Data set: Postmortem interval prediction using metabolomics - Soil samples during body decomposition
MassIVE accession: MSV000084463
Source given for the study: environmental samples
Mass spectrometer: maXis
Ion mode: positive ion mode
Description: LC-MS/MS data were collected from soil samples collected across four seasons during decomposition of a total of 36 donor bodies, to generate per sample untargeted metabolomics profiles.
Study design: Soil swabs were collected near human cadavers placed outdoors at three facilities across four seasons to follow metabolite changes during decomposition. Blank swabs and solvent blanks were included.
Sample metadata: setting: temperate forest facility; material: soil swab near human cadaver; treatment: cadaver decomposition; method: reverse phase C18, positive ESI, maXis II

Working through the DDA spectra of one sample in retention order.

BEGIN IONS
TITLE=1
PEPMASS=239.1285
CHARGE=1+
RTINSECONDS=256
163.0762 100 C10H11O2+ (C3H8O2 lost)
164.0830 19
105.0350 14 C7H5O+
239.1285 9 C13H19O4+ (precursor)
117.0913 4 C6H13O2+
105.0144 4
118.0948 3
END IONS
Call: Ion C13H19O4+, likely [M+H]+ of C13H18O4; structure open.
Candidates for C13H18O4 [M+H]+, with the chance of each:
- 1-(2-hydroxypropoxy)propan-2-yl benzoate, CC(O)COCC(C)OC(=O)c1ccccc1: 0.30
- 3-(3-hydroxypropoxy)propyl benzoate, O=C(OCCCOCCCO)c1ccccc1: 0.12
- 2-(2-hydroxypropoxy)propyl benzoate, CC(O)COC(C)COC(=O)c1ccccc1: 0.06
- 1-(1-hydroxypropan-2-yloxy)propan-2-yl benzoate, CC(CO)OCC(C)OC(=O)c1ccccc1: 0.06
- 2-(1-hydroxypropan-2-yloxy)propyl benzoate, CC(CO)OC(C)COC(=O)c1ccccc1: 0.03
- not listed: 0.43

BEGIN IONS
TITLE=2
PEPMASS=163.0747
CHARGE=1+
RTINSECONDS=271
163.0768 100 C10H11O2+ (precursor)
105.0336 80 C7H5O+ (C3H6O lost)
106.0339 8
END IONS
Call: Composition C10H11O2+; not identified further. Possibly formed in the source.

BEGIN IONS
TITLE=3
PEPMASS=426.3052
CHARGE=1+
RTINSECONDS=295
171.1372 100 C10H19O2+
409.2814 28 C20H41O8+ (NH3 lost)
426.3077 18 C20H44NO8+ (precursor)
172.1399 17
410.2831 9
409.2103 4
171.0673 3
END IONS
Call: Ion C20H44NO8+, likely [M+NH4]+ of C20H40O8; structure open.
Candidates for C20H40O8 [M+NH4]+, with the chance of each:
- CCCCCCCC(=O)OCCOCCOCCOCCOCCOCCO: 0.32
- CCCCC(CC)C(=O)OCCOCCOCCOCCOCCOCCO: 0.26
- not listed: 0.42

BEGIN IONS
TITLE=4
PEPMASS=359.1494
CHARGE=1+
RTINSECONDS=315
163.0750 100 C10H11O2+
179.0711 85 C10H11O3+
164.0835 13
121.0291 12 C7H5O2+
105.0349 6 C7H5O+
357.2127 4
164.0427 4
152.0838 4
287.2424 4
278.2633 3
END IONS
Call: Ion C20H23O6+, likely [M+H]+ of C20H22O6; structure open. Class: Benzene and substituted derivatives.

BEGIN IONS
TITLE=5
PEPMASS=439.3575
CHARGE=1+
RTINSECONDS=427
439.3582 100 C30H47O2+ (precursor)
191.1789 72 C14H23+
203.1795 48 C15H23+
205.1956 28 C15H25+
247.1667 21 C16H23O2+
393.3411 16
249.1845 14 C16H25O2+
189.1652 11 C14H21+
235.1603 9
217.1931 9 C16H25+
END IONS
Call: Composition C30H47O2+; not identified further. Class: Prenol lipids.
Candidates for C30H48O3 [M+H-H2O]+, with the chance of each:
- Maprounic acid b805169k075, CC1CCC2(C)CCC3(C)C(=CCC4C5(C)CCC(O)C(C)(C)C5CCC43C)C2C1C(=O)O: 0.15
- Ursolic acid (Malol), CC1CC(C(=O)O)C2CCC3(C)C(=CCC4C5(C)CCC(O)C(C)(C)C5CCC43C)C2C1C: 0.08
- Dulcioic acid, CC1C(C(=O)O)CCC2(C)CCC3(C)C(=CCC4C5(C)CCC(O)C(C)(C)C5CCC43C)C12: 0.06
- CC1CCC2(C(=O)O)CCC3(C)C4=CCC5C(C)(C)C(O)CCC5(C)C4CCC3(C)C2C1C: 0.04
- CC(C)C1CCC2C3=CCC4C5(C)CCC(O)C(C)(C)C5CCC4(C)C3(C)CCC21C(=O)O: 0.04
- not listed: 0.63
